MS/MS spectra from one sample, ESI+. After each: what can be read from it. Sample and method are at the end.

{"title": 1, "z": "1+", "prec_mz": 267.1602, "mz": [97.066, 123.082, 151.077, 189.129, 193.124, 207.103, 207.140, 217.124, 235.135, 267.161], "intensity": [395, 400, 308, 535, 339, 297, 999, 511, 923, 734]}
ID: Assigned ions: 235.135 C14H19O3+, 217.124 C14H17O2+, 207.140 C13H19O2+, 189.129 C13H17O+. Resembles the [M+H]+ spectrum of Methyl jasmonate (CCC=CCC1C(=O)CCC1CC(=O)OC, m/z 225.1485); the precursor differs by +C2H2O. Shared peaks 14, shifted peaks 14. So [M+H]+ of C15H22O4. The link is tentative. Retention time: 538 s.

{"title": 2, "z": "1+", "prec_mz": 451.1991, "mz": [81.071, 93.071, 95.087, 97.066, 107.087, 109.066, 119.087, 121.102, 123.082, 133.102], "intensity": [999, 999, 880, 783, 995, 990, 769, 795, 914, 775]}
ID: Peaks explained: 109.066 C7H9O+, 107.087 C8H11+, 93.071 C7H9+, 81.071 C6H9+. The ion is C23H31O9+. Confidence 0.98. Retention time: 540 s.

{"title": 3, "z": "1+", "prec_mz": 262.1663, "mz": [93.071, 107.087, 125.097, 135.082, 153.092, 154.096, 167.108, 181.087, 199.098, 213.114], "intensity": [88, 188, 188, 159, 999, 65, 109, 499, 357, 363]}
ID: Ion C12H24NO5+, likely [M+NH4]+ of C12H20O5; structure open. Confidence 0.96. Retention time: 542 s.
Candidates for C12H20O5 [M+NH4]+, with the chance of each: dimethyl 4-oxodecanedioate, COC(=O)CCCCCC(=O)CCC(=O)OC: 0.42; dimethyl 5-oxodecanedioate, COC(=O)CCCCC(=O)CCCC(=O)OC: 0.04; none of these: 0.54

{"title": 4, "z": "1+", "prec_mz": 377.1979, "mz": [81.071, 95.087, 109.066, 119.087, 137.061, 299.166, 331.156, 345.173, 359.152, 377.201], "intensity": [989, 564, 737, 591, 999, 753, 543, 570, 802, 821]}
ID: The ion is C21H29O6+. Confidence 1.00. Retention time: 544 s.

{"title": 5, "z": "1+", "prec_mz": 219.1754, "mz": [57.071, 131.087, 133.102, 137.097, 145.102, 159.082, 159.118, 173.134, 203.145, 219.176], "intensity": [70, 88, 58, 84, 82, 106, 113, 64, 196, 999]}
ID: The ion is C15H23O+. Confidence 1.00. Retention time: 547 s.

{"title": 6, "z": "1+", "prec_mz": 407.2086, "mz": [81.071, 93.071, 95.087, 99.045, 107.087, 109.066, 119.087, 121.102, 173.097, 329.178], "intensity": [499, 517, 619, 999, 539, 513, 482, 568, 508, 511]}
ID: Ion C22H31O7+, likely [M+H]+ of C22H30O7; structure open. Confidence 0.85. Retention time: 548 s.

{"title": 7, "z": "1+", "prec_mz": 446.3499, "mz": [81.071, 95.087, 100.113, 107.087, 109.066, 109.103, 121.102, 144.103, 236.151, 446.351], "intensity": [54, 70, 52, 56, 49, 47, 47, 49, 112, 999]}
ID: Assigned ions: 236.151 C10H22NO5+, 95.087 C7H11+. lyso-DGTS or lyso-DGTA betaine lipid; LDGTS 14:0; C24H47NO6; [M+H]+. Branching and the place of the chain on the backbone are not determined. Retention time: 548 s.

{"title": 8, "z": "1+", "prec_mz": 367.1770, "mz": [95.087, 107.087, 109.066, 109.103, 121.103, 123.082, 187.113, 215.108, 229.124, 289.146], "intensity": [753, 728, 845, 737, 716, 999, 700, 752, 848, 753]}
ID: Main product ions: 229.124 C15H17O2+, 109.066 C7H9O+, 95.087 C7H11+. The ion is C19H27O7+. Confidence 1.00. Retention time: 548 s.

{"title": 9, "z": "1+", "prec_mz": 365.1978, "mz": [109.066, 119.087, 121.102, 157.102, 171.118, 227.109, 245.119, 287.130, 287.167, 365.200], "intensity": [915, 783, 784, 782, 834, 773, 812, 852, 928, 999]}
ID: Ion C20H29O6+, likely [M+H]+ of C20H28O6; structure open. Confidence 0.89. Retention time: 551 s.

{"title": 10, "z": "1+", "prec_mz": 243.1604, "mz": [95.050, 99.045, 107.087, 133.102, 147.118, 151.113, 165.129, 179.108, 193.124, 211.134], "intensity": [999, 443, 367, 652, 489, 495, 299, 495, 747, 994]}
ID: Fragment formulas: 211.134 C12H19O3+, 193.124 C12H17O2+, 151.113 C10H15O+, 95.050 C6H7O+. The ion is C13H23O4+. Confidence 1.00. Retention time: 552 s.

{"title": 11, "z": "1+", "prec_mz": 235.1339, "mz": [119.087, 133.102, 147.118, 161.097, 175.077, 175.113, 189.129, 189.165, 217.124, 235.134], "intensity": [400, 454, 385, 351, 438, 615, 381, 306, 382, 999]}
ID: The ion is C14H19O3+. Confidence 1.00. Retention time: 552 s.

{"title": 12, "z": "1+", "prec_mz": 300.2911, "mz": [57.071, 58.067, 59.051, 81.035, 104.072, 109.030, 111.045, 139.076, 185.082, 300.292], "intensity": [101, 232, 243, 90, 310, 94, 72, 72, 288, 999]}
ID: The ion is C18H38NO2+. Confidence 0.98. Retention time: 553 s.

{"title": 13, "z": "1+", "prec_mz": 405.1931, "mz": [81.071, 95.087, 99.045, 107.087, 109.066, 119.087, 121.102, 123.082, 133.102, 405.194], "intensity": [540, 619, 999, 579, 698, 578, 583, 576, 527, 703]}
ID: Fragments: 109.066 C7H9O+, 99.045 C5H7O2+, 95.087 C7H11+. The ion is C22H29O7+. Confidence 1.00. Retention time: 554 s.

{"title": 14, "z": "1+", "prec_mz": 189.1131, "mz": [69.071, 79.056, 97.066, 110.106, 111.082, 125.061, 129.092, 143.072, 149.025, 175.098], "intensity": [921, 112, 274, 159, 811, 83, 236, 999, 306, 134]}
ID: Main product ions: 143.072 C7H11O3+, 111.082 C7H11O+, 97.066 C6H9O+, 69.071 C5H9+. Ion C9H17O4+, likely [M+H]+ of C9H16O4; structure open. Confidence 0.95. Retention time: 555 s.

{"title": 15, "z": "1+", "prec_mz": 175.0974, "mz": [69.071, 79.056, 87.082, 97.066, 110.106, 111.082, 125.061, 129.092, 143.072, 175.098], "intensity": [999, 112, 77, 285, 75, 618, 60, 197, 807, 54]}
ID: Peaks explained: 143.072 C7H11O3+, 111.082 C7H11O+, 97.066 C6H9O+, 69.071 C5H9+. The ion is C8H15O4+. Possibly formed in the source. Confidence 1.00. Retention time: 556 s.

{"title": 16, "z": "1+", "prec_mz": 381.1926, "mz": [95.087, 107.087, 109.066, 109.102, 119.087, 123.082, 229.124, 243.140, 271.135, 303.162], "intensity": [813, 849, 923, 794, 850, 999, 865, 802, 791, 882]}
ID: Ion C20H29O7+, likely [M+H]+ of C20H28O7; structure open. Confidence 0.92. Retention time: 558 s.

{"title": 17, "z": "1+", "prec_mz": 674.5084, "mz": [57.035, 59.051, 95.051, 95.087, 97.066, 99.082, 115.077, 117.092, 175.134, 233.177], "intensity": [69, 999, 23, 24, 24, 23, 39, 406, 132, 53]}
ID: Main product ions: 175.134 C9H19O3+, 117.092 C6H13O2+, 59.051 C3H7O+, 57.035 C3H5O+. C33H68O12, seen as [M+NH4]+; assigned to PPG (11), CC(O)COC(C)COC(C)COC(C)COC(C)COC(C)COC(C)COC(C)COC(C)COC(C)COC(C)CO. Confidence 0.91. Retention time: 559 s.
Candidates for C33H68O12 [M+NH4]+, with the chance of each: PPG (11), CC(O)COC(C)COC(C)COC(C)COC(C)COC(C)COC(C)COC(C)COC(C)COC(C)COC(C)CO: 0.91; none of these: 0.09

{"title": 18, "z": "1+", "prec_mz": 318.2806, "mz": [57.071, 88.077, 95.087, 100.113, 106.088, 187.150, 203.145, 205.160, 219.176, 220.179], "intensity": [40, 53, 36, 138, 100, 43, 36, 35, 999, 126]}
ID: The ion is C21H36NO+. Confidence 1.00. Retention time: 561 s.

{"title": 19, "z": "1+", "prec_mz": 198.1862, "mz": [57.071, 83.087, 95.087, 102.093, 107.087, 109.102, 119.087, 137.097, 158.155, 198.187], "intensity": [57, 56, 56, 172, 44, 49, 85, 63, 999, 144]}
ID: The ion is C12H24NO+. Confidence 1.00. Retention time: 561 s.

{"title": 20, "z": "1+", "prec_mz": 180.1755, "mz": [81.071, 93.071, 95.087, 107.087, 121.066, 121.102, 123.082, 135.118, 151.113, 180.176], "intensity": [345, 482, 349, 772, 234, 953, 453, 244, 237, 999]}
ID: The ion is C12H22N+. Confidence 1.00. Retention time: 562 s.

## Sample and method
Listed for the study as a whole: Synechococcus, environmental samples
Instrument: Q Exactive
Sample: method: Pos mode, MS2
Project: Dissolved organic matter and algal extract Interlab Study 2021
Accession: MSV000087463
